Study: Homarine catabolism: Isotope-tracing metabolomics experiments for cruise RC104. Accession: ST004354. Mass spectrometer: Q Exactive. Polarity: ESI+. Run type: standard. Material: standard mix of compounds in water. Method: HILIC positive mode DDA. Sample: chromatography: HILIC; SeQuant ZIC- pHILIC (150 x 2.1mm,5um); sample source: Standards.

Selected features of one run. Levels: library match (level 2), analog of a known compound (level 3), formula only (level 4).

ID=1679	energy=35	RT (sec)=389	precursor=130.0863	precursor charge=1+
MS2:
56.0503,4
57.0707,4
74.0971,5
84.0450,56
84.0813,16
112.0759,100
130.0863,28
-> Composition C6H12NO2+; not identified further.
Peak assignments: 130.0863 C6H12NO2+ precursor | 112.0759 C6H10NO+ (loss of H2O) | 84.0813 C5H10N+ (loss of CH2O2) | 84.0450 C4H6NO+ (loss of C2H6O) | 74.0971 C4H12N+ (loss of C2O2) | 56.0503 C3H6N+ (loss of C3H6O2)

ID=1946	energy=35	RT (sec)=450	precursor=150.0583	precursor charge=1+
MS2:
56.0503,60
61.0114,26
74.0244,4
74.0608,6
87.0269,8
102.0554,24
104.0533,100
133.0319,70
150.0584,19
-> Neutral formula C5H11NO2S ([M+H]+); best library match Methionine, SMILES CSCCC(N)C(=O)O. Belongs to Carboxylic acids and derivatives.
Peak assignments: 150.0584 C5H12NO2S+ precursor | 133.0319 C5H9O2S+ (loss of NH3) | 104.0533 C4H10NS+ (loss of CH2O2) | 102.0554 C4H8NO2+ (loss of CH4S) | 87.0269 C4H7S+ (loss of CH5NO2) | 74.0608 C3H8NO+ (loss of C2H4OS) | 74.0244 C2H4NO2+ (loss of C3H8S) | 61.0114 C2H5S+ (loss of C3H7NO2) | 56.0503 C3H6N+ (loss of C2H6O2S)

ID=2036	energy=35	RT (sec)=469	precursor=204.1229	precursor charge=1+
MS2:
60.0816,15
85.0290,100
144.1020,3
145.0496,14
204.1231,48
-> Composition C9H18NO4+; not identified further. Class: Carboxylic acids and derivatives.
Peak assignments: 204.1231 C9H18NO4+ precursor | 145.0496 C6H9O4+ (loss of C3H9N) | 85.0290 C4H5O2+ (loss of C5H13NO2) | 60.0816 C3H10N+ (loss of C6H8O4)

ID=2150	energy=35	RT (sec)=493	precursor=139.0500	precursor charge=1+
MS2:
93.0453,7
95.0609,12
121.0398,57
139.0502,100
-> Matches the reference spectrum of Urocanic acid. Formula C6H6N2O2, ion [M+H]+, structure O=C(O)C=Cc1c[nH]cn1. Belongs to Organoheterocyclic compounds / Azoles.
Peak assignments: 139.0502 C6H7N2O2+ precursor | 121.0398 C6H5N2O+ (loss of H2O) | 95.0609 C5H7N2+ (loss of CO2) | 93.0453 C5H5N2+ (loss of CH2O2)

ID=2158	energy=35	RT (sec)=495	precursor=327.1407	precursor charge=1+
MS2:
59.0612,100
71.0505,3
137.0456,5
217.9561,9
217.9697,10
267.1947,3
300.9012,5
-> Unassigned.

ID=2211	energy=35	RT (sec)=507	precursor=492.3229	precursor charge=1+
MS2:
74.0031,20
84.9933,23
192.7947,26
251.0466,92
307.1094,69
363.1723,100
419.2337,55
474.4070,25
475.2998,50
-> Composition C28H47NO4P+; not identified further. Class: Organic phosphoric acids and derivatives.
Peak assignments: 475.2998 C28H44O4P+ (loss of NH3) | 363.1723 C20H28O4P+ (loss of C8H19N) | 307.1094 C16H20O4P+ (loss of C12H27N)

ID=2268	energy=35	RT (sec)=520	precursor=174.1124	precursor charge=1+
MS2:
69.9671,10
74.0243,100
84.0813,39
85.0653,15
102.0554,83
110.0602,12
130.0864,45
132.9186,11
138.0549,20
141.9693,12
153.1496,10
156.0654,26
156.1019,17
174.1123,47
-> C8H16NO3+; most likely C8H15NO3 as [M+H]+. No structure assigned.
Ranked candidates for C8H15NO3 [M+H]+: CC(O)C(NC1CCC1)C(=O)O (in silico) (0.12) | C4:0 N-Acyl GABA, CCCC(=O)NCCCC(=O)O (in silico) (0.04) | CC(=O)CC(C)NC(C)C(=O)O (0.03) | something else (0.81)
Peak assignments: 174.1123 C8H16NO3+ precursor | 156.1019 C8H14NO2+ (loss of H2O) | 130.0864 C6H12NO2+ (loss of C2H4O) | 110.0602 C6H8NO+ (loss of C2H8O2) | 102.0554 C4H8NO2+ (loss of C4H8O) | 85.0653 C5H9O+ (loss of C3H7NO2) | 84.0813 C5H10N+ (loss of C3H6O3) | 74.0243 C2H4NO2+ (loss of C6H12O)

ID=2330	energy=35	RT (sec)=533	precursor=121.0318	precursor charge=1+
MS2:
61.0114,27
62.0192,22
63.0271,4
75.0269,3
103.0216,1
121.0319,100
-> C4H9O2S+; most likely C4H8O2S as [M+H]+. No structure assigned. Class: Carboxylic acids and derivatives.
Peak assignments: 121.0319 C4H9O2S+ precursor | 103.0216 C4H7OS+ (loss of H2O) | 75.0269 C3H7S+ (loss of CH2O2) | 63.0271 C2H7S+ (loss of C2H2O2) | 61.0114 C2H5S+ (loss of C2H4O2)

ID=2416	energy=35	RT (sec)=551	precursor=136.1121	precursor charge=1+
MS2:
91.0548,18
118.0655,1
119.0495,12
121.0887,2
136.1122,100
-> Composition C9H14N+; not identified further.
Peak assignments: 136.1122 C9H14N+ precursor | 91.0548 C7H7+ (loss of C2H7N)

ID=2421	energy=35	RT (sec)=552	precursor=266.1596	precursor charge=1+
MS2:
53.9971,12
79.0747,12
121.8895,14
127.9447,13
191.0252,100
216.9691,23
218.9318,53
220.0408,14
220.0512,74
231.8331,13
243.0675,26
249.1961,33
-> Unknown.

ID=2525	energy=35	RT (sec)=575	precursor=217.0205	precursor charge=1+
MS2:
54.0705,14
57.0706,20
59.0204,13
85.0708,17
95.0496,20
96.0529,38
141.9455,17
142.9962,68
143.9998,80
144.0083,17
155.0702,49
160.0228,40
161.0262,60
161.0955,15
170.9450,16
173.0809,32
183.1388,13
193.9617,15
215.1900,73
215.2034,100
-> Not annotated.

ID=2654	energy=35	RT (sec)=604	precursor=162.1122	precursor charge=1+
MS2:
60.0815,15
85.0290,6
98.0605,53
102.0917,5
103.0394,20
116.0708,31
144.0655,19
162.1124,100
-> Composition C7H16NO3+; not identified further.
Peak assignments: 162.1124 C7H16NO3+ precursor | 116.0708 C5H10NO2+ (loss of C2H6O) | 103.0394 C4H7O3+ (loss of C3H9N) | 102.0917 C5H12NO+ (loss of C2H4O2) | 98.0605 C5H8NO+ (loss of C2H8O2) | 85.0290 C4H5O2+ (loss of C3H11NO) | 60.0815 C3H10N+ (loss of C4H6O3)

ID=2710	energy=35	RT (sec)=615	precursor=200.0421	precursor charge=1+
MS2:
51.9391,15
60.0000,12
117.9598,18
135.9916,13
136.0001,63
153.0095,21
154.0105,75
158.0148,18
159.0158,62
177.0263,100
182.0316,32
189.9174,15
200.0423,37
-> No annotation.

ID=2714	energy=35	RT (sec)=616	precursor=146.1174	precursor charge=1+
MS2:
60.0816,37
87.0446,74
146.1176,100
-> Composition C7H16NO2+; not identified further.
Ranked candidates for C7H16NO2 [M]+: Deoxycarnitine, C[N+](C)(C)CCCC(=O)O (0.41) | Acetylcholine, CC(=O)OCC[N+](C)(C)C (0.32) | something else (0.27)
Peak assignments: 146.1176 C7H16NO2+ precursor | 87.0446 C4H7O2+ (loss of C3H9N) | 60.0816 C3H10N+ (loss of C4H6O2)

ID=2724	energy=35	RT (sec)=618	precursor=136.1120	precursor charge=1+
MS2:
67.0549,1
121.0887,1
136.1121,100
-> Composition C9H14N+; not identified further.
Peak assignments: 136.1121 C9H14N+ precursor | 121.0887 C8H11N+• | 67.0549 C5H7+ (loss of C4H7N)

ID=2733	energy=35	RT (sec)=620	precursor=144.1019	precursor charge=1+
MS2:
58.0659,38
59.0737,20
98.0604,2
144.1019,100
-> Composition C7H14NO2+; not identified further.
Peak assignments: 144.1019 C7H14NO2+ precursor | 98.0604 C5H8NO+ (loss of C2H6O) | 58.0659 C3H8N+ (loss of C4H6O2)

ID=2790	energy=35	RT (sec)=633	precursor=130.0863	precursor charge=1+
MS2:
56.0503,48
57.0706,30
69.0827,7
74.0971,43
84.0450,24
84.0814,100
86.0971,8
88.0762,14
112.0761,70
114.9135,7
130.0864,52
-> C6H12NO2+; most likely C6H11NO2 as [M+H]+. No structure assigned. Class: Carboxylic acids and derivatives.
Peak assignments: 130.0864 C6H12NO2+ precursor | 112.0761 C6H10NO+ (loss of H2O) | 88.0762 C4H10NO+ (loss of C2H2O) | 86.0971 C5H12N+ (loss of CO2) | 84.0814 C5H10N+ (loss of CH2O2) | 84.0450 C4H6NO+ (loss of C2H6O) | 74.0971 C4H12N+ (loss of C2O2) | 57.0706 C4H9+ (loss of C2H3NO2) | 56.0503 C3H6N+ (loss of C3H6O2)

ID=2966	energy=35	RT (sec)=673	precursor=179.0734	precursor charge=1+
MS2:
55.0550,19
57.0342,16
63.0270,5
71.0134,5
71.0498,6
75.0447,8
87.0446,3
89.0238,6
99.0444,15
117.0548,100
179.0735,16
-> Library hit: C[S+](C)CCC(O)CC(=O)[O-]; C7H14O3S; [M+H]+. (Organic acids and derivatives / Hydroxy acids and derivatives).
Peak assignments: 179.0735 C7H15O3S+ precursor | 117.0548 C5H9O3+ (loss of C2H6S) | 99.0444 C5H7O2+ (loss of C2H8OS) | 89.0238 C3H5O3+ (loss of C4H10S) | 87.0446 C4H7O2+ (loss of C3H8OS) | 75.0447 C3H7O2+ (loss of C4H8OS) | 71.0498 C4H7O+ (loss of C3H8O2S) | 71.0134 C3H3O2+ (loss of C4H12OS) | 63.0270 C2H7S+ (loss of C5H8O3) | 57.0342 C3H5O+ (loss of C4H10O2S) | 55.0550 C4H7+ (loss of C3H8O3S)

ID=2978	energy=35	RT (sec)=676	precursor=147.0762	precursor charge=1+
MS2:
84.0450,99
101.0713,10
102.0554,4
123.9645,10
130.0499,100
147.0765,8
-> Glutamine, C5H10N2O3, [M+H]+, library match (level 2). SMILES NC(=O)CCC(N)C(=O)O. Class: Organic acids and derivatives > Carboxylic acids and derivatives.
Peak assignments: 147.0765 C5H11N2O3+ precursor | 130.0499 C5H8NO3+ (loss of NH3) | 102.0554 C4H8NO2+ (loss of CH3NO) | 101.0713 C4H9N2O+ (loss of CH2O2) | 84.0450 C4H6NO+ (loss of CH5NO2)

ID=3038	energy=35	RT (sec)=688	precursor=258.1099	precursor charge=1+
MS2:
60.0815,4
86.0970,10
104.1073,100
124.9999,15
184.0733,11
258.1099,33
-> [M]+ of Glycero-3-phosphocholine (C8H21NO6P); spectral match. C[N+](C)(C)CCOP(=O)(O)OCC(O)CO. Compound class: Glycerophospholipids.
Peak assignments: 258.1099 C8H21NO6P+ precursor | 184.0733 C5H15NO4P+ (loss of C3H6O2) | 124.9999 C2H6O4P+ (loss of C6H15NO2) | 104.1073 C5H14NO+ (loss of C3H7O5P) | 86.0970 C5H12N+ (loss of C3H9O6P) | 60.0815 C3H10N+ (loss of C5H11O6P)

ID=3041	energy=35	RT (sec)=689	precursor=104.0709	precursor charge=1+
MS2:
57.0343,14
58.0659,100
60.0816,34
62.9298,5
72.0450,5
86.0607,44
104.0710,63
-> C4H10NO2+; most likely C4H9NO2 as [M+H]+. No structure assigned. Class: Carboxylic acids and derivatives.
Ranked candidates for C4H9NO2 [M+H]+: 3-aminoisobutanoic acid, CC(CN)C(=O)O (0.46) | something else (0.54)
Peak assignments: 104.0710 C4H10NO2+ precursor | 86.0607 C4H8NO+ (loss of H2O) | 72.0450 C3H6NO+ (loss of CH4O) | 60.0816 C3H10N+ (loss of CO2) | 58.0659 C3H8N+ (loss of CH2O2) | 57.0343 C3H5O+ (loss of CH5NO)

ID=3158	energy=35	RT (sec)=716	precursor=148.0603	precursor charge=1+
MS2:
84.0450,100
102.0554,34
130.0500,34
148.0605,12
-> [M+H]+, C5H9NO4, NC(CCC(=O)O)C(=O)O, glutamic acid [level 2]. Compound class: Organic acids and derivatives > Carboxylic acids and derivatives.
Peak assignments: 148.0605 C5H10NO4+ precursor | 130.0500 C5H8NO3+ (loss of H2O) | 102.0554 C4H8NO2+ (loss of CH2O2) | 84.0450 C4H6NO+ (loss of CH2O2 + H2O)
